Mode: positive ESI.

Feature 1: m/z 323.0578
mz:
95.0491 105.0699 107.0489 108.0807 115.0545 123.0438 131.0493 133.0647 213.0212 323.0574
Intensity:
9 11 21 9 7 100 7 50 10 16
Ion C15H15O6S+, likely [M+H]+ of C15H14O6S; structure open. (p = 0.95). Retention time: 284 s.
Chance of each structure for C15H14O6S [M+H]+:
  O=S(=O)(O)Oc1ccc(C2COc3cc(O)ccc3C2)cc1, p=0.31
  something else, p=0.69
Assigned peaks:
  m/z 323.0574 precursor
  m/z 213.0212 C9H9O4S+
  m/z 133.0647 C9H9O+
  m/z 131.0493 C9H7O+
  m/z 123.0438 C7H7O2+
  m/z 115.0545 C9H7+
  m/z 107.0489 C7H7O+
  m/z 105.0699 C8H9+
  m/z 95.0491 C6H7O+

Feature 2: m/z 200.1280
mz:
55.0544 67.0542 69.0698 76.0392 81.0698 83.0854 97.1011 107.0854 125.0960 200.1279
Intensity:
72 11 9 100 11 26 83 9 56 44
Level 3: related to the [M+H-H2O]+ ion of 3-hydroxynonanoyl glycine, CCCCCCC(O)CC(=O)NCC(=O)O, with -CH2 (-14.0157 Da). That gives C10H18NO3+. The link is tentative. Retention time: 299 s.
Assigned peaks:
  m/z 200.1279 precursor
  m/z 125.0960 C8H13O+
  m/z 107.0854 C8H11+
  m/z 97.1011 C7H13+
  m/z 83.0854 C6H11+
  m/z 81.0698 C6H9+
  m/z 76.0392 C2H6NO2+
  m/z 69.0698 C5H9+
  m/z 67.0542 C5H7+
  m/z 55.0544 C4H7+

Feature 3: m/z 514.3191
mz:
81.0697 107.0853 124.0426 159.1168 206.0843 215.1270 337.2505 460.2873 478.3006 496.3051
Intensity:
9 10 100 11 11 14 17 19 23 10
Ion C27H48NO6S+, likely [M+H]+ of C27H47NO6S; structure open. Class: Steroids and steroid derivatives. (p = 0.93). Retention time: 306 s.
Chance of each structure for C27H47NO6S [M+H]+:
  CC(CCC(=O)NCCS(C)(=O)=O)C1CCC2C3C(O)CC4CC(O)CCC4(C)C3CC(O)C12C, p=0.45
  CC(CCC(=O)NCCS(C)(=O)=O)C1CCC2C3C(O)C(O)C4CC(O)CCC4(C)C3CCC12C (in silico), p=0.04
  something else, p=0.51
Assigned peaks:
  m/z 460.2873 C27H42NO3S+
  m/z 215.1270 C11H19O4+
  m/z 206.0843 C8H16NO3S+
  m/z 159.1168 C12H15+
  m/z 124.0426 C3H10NO2S+
  m/z 107.0853 C8H11+
  m/z 81.0697 C6H9+

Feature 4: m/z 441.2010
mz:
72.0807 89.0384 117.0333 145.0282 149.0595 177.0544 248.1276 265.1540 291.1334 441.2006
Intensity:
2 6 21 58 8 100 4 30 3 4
Level 3: C24H28N2O6 | [M+H]+ | Diferuloyl putrescine or isomer | c1(OC)cc(C=CC(=O)NCCCCNC(=O)C=Cc2ccc(O)c(OC)c2)ccc1O. (Benzenoids / Phenols). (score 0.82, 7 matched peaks). Retention time: 288 s.
Assigned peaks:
  m/z 441.2006 precursor
  m/z 291.1334 C15H19N2O4+
  m/z 265.1540 C14H21N2O3+
  m/z 248.1276 C14H18NO3+
  m/z 177.0544 C10H9O3+
  m/z 149.0595 C9H9O2+
  m/z 145.0282 C9H5O2+
  m/z 117.0333 C8H5O+

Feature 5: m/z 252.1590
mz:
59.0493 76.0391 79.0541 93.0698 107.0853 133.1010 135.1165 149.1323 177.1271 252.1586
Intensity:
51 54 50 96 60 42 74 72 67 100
Ion formula C14H22NO3+; adduct and structure open. Class: Carboxylic acids and derivatives. (p = 0.99). Retention time: 283 s.
Assigned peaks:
  m/z 252.1586 precursor
  m/z 177.1271 C12H17O+
  m/z 149.1323 C11H17+
  m/z 135.1165 C10H15+
  m/z 133.1010 C10H13+
  m/z 107.0853 C8H11+
  m/z 93.0698 C7H9+
  m/z 79.0541 C6H7+
  m/z 76.0391 C2H6NO2+
  m/z 59.0493 C3H7O+

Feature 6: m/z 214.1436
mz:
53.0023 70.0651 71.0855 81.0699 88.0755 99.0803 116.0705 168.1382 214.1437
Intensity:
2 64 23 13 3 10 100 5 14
Ion formula C11H20NO3+; adduct and structure open. Class: Carboxylic acids and derivatives. (p = 1.00). Retention time: 299 s.
Assigned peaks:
  m/z 214.1437 precursor
  m/z 168.1382 C10H18NO+
  m/z 116.0705 C5H10NO2+
  m/z 99.0803 C6H11O+
  m/z 81.0699 C6H9+
  m/z 71.0855 C5H11+
  m/z 70.0651 C4H8N+

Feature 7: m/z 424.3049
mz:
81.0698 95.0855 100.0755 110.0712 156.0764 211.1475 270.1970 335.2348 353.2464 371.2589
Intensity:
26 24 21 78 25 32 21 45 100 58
Ion formula C24H42NO5+; adduct and structure open. Class: Steroids and steroid derivatives. (p = 0.93). Retention time: 286 s.
Assigned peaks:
  m/z 371.2589 C24H35O3+
  m/z 353.2464 C24H33O2+
  m/z 211.1475 C16H19+
  m/z 95.0855 C7H11+
  m/z 81.0698 C6H9+

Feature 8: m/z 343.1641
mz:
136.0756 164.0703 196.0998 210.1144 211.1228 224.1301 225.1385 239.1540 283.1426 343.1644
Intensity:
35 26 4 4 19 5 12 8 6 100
Ion formula C19H23N2O4+; adduct and structure open. May be an in-source fragment. (p = 0.92). Retention time: 289 s.
Assigned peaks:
  m/z 343.1644 precursor
  m/z 283.1426 C17H19N2O2+
  m/z 239.1540 C16H19N2+
  m/z 225.1385 C15H17N2+
  m/z 224.1301 C15H16N2+•
  m/z 211.1228 C14H15N2+
  m/z 210.1144 C14H14N2+•
  m/z 196.0998 C13H12N2+•
  m/z 164.0703 C9H10NO2+
  m/z 136.0756 C8H10NO+

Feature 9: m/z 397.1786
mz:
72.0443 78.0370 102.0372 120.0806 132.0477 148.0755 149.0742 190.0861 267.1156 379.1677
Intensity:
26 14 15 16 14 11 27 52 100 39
Ion C19H29N2O5S+, likely [M+H]+ of C19H28N2O5S; structure open. (p = 1.00). Retention time: 305 s.
Chance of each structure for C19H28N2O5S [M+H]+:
  CC(C)(CO)C(O)C(=O)NCCC(=O)NCCSC(=O)Cc1ccccc1 (in silico), p=0.24
  something else, p=0.76
Assigned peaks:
  m/z 379.1677 C19H27N2O4S+
  m/z 267.1156 C13H19N2O2S+
  m/z 190.0861 C11H12NO2+
  m/z 149.0742 C5H13N2OS+
  m/z 148.0755 C9H10NO+
  m/z 132.0477 C5H10NOS+
  m/z 120.0806 C8H10N+
  m/z 102.0372 C4H8NS+
  m/z 78.0370 C2H8NS+
  m/z 72.0443 C3H6NO+

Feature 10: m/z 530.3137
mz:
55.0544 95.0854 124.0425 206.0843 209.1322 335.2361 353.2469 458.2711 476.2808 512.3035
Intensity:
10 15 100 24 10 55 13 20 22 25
Ion C27H48NO7S+, likely [M+H]+ of C27H47NO7S; structure open. Class: Steroids and steroid derivatives. (p = 0.94). Retention time: 292 s.
Assigned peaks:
  m/z 512.3035 C27H46NO6S+
  m/z 476.2808 C27H42NO4S+
  m/z 458.2711 C27H40NO3S+
  m/z 353.2469 C24H33O2+
  m/z 335.2361 C24H31O+
  m/z 209.1322 C16H17+
  m/z 206.0843 C8H16NO3S+
  m/z 124.0425 C3H10NO2S+
  m/z 95.0854 C7H11+
  m/z 55.0544 C4H7+

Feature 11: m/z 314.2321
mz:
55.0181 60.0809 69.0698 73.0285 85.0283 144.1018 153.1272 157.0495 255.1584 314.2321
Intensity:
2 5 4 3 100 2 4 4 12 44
CAR 10:1, C17H31NO4, [M+H]+; acylcarnitine by its class-specific fragments. Retention time: 310 s.
Assigned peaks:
  m/z 314.2321 precursor
  m/z 255.1584 C14H23O4+
  m/z 157.0495 C7H9O4+
  m/z 85.0283 C4H5O2+
  m/z 60.0809 C3H10N+

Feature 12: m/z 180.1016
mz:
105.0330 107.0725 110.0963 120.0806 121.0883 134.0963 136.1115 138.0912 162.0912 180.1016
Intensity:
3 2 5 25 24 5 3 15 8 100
Ion formula C10H14NO2+; adduct and structure open. Class: Pyridines and derivatives. (p = 1.00). Retention time: 292 s.
Assigned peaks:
  m/z 180.1016 precursor
  m/z 162.0912 C10H12NO+
  m/z 138.0912 C8H12NO+
  m/z 136.1115 C9H14N+
  m/z 134.0963 C9H12N+
  m/z 121.0883 C8H11N+•
  m/z 120.0806 C8H10N+
  m/z 110.0963 C7H12N+
  m/z 105.0330 C7H5O+

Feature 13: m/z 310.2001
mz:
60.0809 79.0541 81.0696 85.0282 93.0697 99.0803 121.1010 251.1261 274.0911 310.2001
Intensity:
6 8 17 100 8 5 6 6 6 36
CAR 10:3, C17H27NO4, [M+H]+; acylcarnitine by its class-specific fragments. Retention time: 288 s.
Assigned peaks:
  m/z 310.2001 precursor
  m/z 121.1010 C9H13+
  m/z 99.0803 C6H11O+
  m/z 93.0697 C7H9+
  m/z 85.0282 C4H5O2+
  m/z 81.0696 C6H9+
  m/z 79.0541 C6H7+
  m/z 60.0809 C3H10N+

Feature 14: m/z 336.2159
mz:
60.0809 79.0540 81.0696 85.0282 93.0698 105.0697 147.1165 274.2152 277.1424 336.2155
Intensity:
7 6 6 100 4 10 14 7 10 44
Ion formula C19H30NO4+; adduct and structure open. Class: Fatty Acyls. (p = 1.00). Retention time: 300 s.
Assigned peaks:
  m/z 336.2155 precursor
  m/z 277.1424 C16H21O4+
  m/z 274.2152 C18H28NO+
  m/z 147.1165 C11H15+
  m/z 105.0697 C8H9+
  m/z 93.0698 C7H9+
  m/z 85.0282 C4H5O2+
  m/z 81.0696 C6H9+
  m/z 79.0540 C6H7+
  m/z 60.0809 C3H10N+

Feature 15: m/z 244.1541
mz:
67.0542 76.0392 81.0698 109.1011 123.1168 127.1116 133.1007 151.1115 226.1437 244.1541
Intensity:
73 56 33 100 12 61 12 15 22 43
Ion formula C12H22NO4+; adduct and structure open. Class: Carboxylic acids and derivatives. (p = 1.00). Retention time: 307 s.
Assigned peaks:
  m/z 244.1541 precursor
  m/z 226.1437 C12H20NO3+
  m/z 151.1115 C10H15O+
  m/z 133.1007 C10H13+
  m/z 127.1116 C8H15O+
  m/z 123.1168 C9H15+
  m/z 109.1011 C8H13+
  m/z 81.0698 C6H9+
  m/z 76.0392 C2H6NO2+
  m/z 67.0542 C5H7+

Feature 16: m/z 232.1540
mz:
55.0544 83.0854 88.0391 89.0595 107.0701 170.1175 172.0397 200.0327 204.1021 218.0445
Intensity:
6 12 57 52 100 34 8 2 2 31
Ion formula C11H22NO4+; adduct and structure open. (p = 1.00). Retention time: 294 s.
Assigned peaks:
  m/z 170.1175 C9H16NO2+
  m/z 107.0701 C4H11O3+
  m/z 89.0595 C4H9O2+
  m/z 88.0391 C3H6NO2+
  m/z 83.0854 C6H11+
  m/z 55.0544 C4H7+

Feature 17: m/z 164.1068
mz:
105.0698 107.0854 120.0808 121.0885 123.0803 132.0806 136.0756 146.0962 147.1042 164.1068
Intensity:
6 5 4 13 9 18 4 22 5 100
Ion formula C10H14NO+; adduct and structure open. Class: Benzene and substituted derivatives. (p = 1.00). Retention time: 288 s.
Assigned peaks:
  m/z 164.1068 precursor
  m/z 147.1042 C10H13N+•
  m/z 146.0962 C10H12N+
  m/z 136.0756 C8H10NO+
  m/z 132.0806 C9H10N+
  m/z 123.0803 C8H11O+
  m/z 121.0885 C8H11N+•
  m/z 120.0808 C8H10N+
  m/z 107.0854 C8H11+
  m/z 105.0698 C8H9+

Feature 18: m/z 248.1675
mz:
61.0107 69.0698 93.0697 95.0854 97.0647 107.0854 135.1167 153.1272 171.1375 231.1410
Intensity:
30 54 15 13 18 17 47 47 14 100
Ion formula C12H26NO2S+; adduct and structure open. (p = 0.98). Retention time: 304 s.
Assigned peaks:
  m/z 231.1410 C12H23O2S+
  m/z 171.1375 C10H19O2+
  m/z 153.1272 C10H17O+
  m/z 135.1167 C10H15+
  m/z 107.0854 C8H11+
  m/z 97.0647 C6H9O+
  m/z 95.0854 C7H11+
  m/z 93.0697 C7H9+
  m/z 69.0698 C5H9+
  m/z 61.0107 C2H5S+

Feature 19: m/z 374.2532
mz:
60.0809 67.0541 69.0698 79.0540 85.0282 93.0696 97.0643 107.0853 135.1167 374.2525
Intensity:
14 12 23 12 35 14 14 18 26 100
CAR 12:1;O2, C19H35NO6, [M+H]+; acylcarnitine by its class-specific fragments. Retention time: 287 s.
Assigned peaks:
  m/z 374.2525 precursor
  m/z 135.1167 C10H15+
  m/z 107.0853 C8H11+
  m/z 97.0643 C6H9O+
  m/z 93.0696 C7H9+
  m/z 85.0282 C4H5O2+
  m/z 79.0540 C6H7+
  m/z 69.0698 C5H9+
  m/z 67.0541 C5H7+
  m/z 60.0809 C3H10N+

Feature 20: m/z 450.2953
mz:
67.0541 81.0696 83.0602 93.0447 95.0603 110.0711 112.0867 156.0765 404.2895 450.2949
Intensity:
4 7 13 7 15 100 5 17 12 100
Ion C24H40N3O5+, likely [M+H]+ of C24H39N3O5; structure open. Class: Carboxylic acids and derivatives. (p = 0.78). Retention time: 293 s.
Assigned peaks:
  m/z 450.2949 precursor
  m/z 404.2895 C23H38N3O3+
  m/z 156.0765 C6H10N3O2+
  m/z 112.0867 C5H10N3+
  m/z 110.0711 C5H8N3+
  m/z 95.0603 C5H7N2+
  m/z 93.0447 C5H5N2+
  m/z 83.0602 C4H7N2+
  m/z 81.0696 C6H9+

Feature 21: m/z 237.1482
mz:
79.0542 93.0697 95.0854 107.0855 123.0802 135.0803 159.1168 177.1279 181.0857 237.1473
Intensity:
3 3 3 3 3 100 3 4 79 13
Ion formula C14H21O3+; adduct and structure open. (p = 0.99). Retention time: 303 s.
Assigned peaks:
  m/z 237.1473 precursor
  m/z 181.0857 C10H13O3+
  m/z 135.0803 C9H11O+

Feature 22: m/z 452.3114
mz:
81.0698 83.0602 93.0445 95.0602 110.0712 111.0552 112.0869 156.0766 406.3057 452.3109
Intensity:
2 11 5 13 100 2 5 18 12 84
Ion C24H42N3O5+, likely [M+H]+ of C24H41N3O5; structure open. Class: Carboxylic acids and derivatives. (p = 0.93). Retention time: 295 s.
Chance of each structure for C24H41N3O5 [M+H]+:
  O=C(O)CCCCCCCCCCCCCCCCC(=O)NC(Cc1cnc[nH]1)C(=O)O (in silico), p=0.09
  O=C(CCCCCCCC1OC1CCCCCCCCO)NC(Cc1cnc[nH]1)C(=O)O (in silico), p=0.05
  something else, p=0.86
Assigned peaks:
  m/z 452.3109 precursor
  m/z 406.3057 C23H40N3O3+
  m/z 156.0766 C6H10N3O2+
  m/z 112.0869 C5H10N3+
  m/z 110.0712 C5H8N3+
  m/z 95.0602 C5H7N2+
  m/z 93.0445 C5H5N2+
  m/z 83.0602 C4H7N2+

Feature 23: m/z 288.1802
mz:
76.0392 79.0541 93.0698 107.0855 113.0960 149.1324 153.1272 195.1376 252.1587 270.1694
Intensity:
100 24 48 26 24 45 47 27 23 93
Ion formula C14H26NO5+; adduct and structure open. Class: Carboxylic acids and derivatives. (p = 1.00). Retention time: 305 s.
Assigned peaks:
  m/z 270.1694 C14H24NO4+
  m/z 252.1587 C14H22NO3+
  m/z 195.1376 C12H19O2+
  m/z 153.1272 C10H17O+
  m/z 149.1324 C11H17+
  m/z 113.0960 C7H13O+
  m/z 107.0855 C8H11+
  m/z 93.0698 C7H9+
  m/z 79.0541 C6H7+
  m/z 76.0392 C2H6NO2+

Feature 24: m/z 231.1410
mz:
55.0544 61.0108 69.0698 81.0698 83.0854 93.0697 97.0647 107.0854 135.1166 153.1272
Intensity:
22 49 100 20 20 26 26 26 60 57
Ion formula C12H23O2S+; adduct and structure open. (p = 0.99). Retention time: 303 s.
Assigned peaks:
  m/z 153.1272 C10H17O+
  m/z 135.1166 C10H15+
  m/z 107.0854 C8H11+
  m/z 97.0647 C6H9O+
  m/z 93.0697 C7H9+
  m/z 83.0854 C6H11+
  m/z 81.0698 C6H9+
  m/z 69.0698 C5H9+
  m/z 61.0108 C2H5S+
  m/z 55.0544 C4H7+

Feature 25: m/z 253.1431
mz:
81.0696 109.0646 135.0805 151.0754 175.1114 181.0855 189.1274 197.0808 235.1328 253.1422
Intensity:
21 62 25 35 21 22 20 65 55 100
Ion formula C14H21O4+; adduct and structure open. (p = 1.00). Retention time: 301 s.
Assigned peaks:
  m/z 253.1422 precursor
  m/z 235.1328 C14H19O3+
  m/z 197.0808 C10H13O4+
  m/z 189.1274 C13H17O+
  m/z 181.0855 C10H13O3+
  m/z 175.1114 C12H15O+
  m/z 151.0754 C9H11O2+
  m/z 135.0805 C9H11O+
  m/z 109.0646 C7H9O+
  m/z 81.0696 C6H9+

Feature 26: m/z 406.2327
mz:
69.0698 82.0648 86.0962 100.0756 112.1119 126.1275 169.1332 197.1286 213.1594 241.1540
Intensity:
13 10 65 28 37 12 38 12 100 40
Ion C21H32N3O5+, likely [M+H]+ of C21H31N3O5; structure open. (p = 0.96). Retention time: 292 s.
Assigned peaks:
  m/z 241.1540 C12H21N2O3+
  m/z 213.1594 C11H21N2O2+
  m/z 197.1286 C10H17N2O2+
  m/z 169.1332 C9H17N2O+
  m/z 126.1275 C8H16N+
  m/z 112.1119 C7H14N+
  m/z 100.0756 C5H10NO+
  m/z 86.0962 C5H12N+
  m/z 82.0648 C5H8N+
  m/z 69.0698 C5H9+

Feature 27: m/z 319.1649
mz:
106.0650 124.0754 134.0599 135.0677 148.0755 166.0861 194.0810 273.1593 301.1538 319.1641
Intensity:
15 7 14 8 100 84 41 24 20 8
Ion C17H23N2O4+, likely [M+H]+ of C17H22N2O4; structure open. (p = 0.85). Retention time: 285 s.
Assigned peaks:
  m/z 319.1641 precursor
  m/z 301.1538 C17H21N2O3+
  m/z 273.1593 C16H21N2O2+
  m/z 194.0810 C10H12NO3+
  m/z 166.0861 C9H12NO2+
  m/z 148.0755 C9H10NO+
  m/z 134.0599 C8H8NO+
  m/z 124.0754 C7H10NO+
  m/z 106.0650 C7H8N+

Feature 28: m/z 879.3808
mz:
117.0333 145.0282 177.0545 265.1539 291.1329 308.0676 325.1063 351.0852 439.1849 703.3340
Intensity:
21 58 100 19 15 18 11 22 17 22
Ion C48H55N4O12+, likely [M+H]+ of C48H54N4O12; structure open. (p = 0.96). Retention time: 311 s.
Chance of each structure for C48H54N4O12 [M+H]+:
  COc1cc(C=CC(=O)NCCCCNC(=O)C=Cc2cc(OC)c3c(c2)C(C(=O)NCCCCNC(=O)C=Cc2ccc(O)c(OC)c2)C(c2ccc(O)c(OC)c2)O3)ccc1O (in silico), p=0.14
  something else, p=0.86
Assigned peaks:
  m/z 439.1849 C24H27N2O6+
  m/z 351.0852 C20H15O6+
  m/z 325.1063 C19H17O5+
  m/z 291.1329 C15H19N2O4+
  m/z 265.1539 C14H21N2O3+
  m/z 177.0545 C10H9O3+
  m/z 145.0282 C9H5O2+
  m/z 117.0333 C8H5O+

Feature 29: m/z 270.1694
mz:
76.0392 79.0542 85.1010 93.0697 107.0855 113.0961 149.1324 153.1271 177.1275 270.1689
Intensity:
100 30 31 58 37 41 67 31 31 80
Ion formula C14H24NO4+; adduct and structure open. Class: Carboxylic acids and derivatives. (p = 1.00) May be an in-source fragment of scan 23. Retention time: 305 s.
Assigned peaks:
  m/z 270.1689 precursor
  m/z 177.1275 C12H17O+
  m/z 153.1271 C10H17O+
  m/z 149.1324 C11H17+
  m/z 113.0961 C7H13O+
  m/z 107.0855 C8H11+
  m/z 93.0697 C7H9+
  m/z 85.1010 C6H13+
  m/z 79.0542 C6H7+
  m/z 76.0392 C2H6NO2+

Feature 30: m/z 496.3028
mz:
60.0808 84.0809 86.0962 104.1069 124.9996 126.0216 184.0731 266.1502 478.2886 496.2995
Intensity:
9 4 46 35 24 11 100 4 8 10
[M+H]+ of PC 15:0, C23H46NO8P. (p = 0.94). Retention time: 287 s.
Assigned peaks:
  m/z 496.2995 precursor
  m/z 184.0731 C5H15NO4P+
  m/z 124.9996 C2H6O4P+
  m/z 104.1069 C5H14NO+
  m/z 86.0962 C5H12N+
  m/z 60.0808 C3H10N+

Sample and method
Source: Mus musculus
Acquired on: Q Exactive
Genotype: Baat knockout
Material: feces
Extract: 70% methanol
Title: BAAT knockout mouse metabolome
Repository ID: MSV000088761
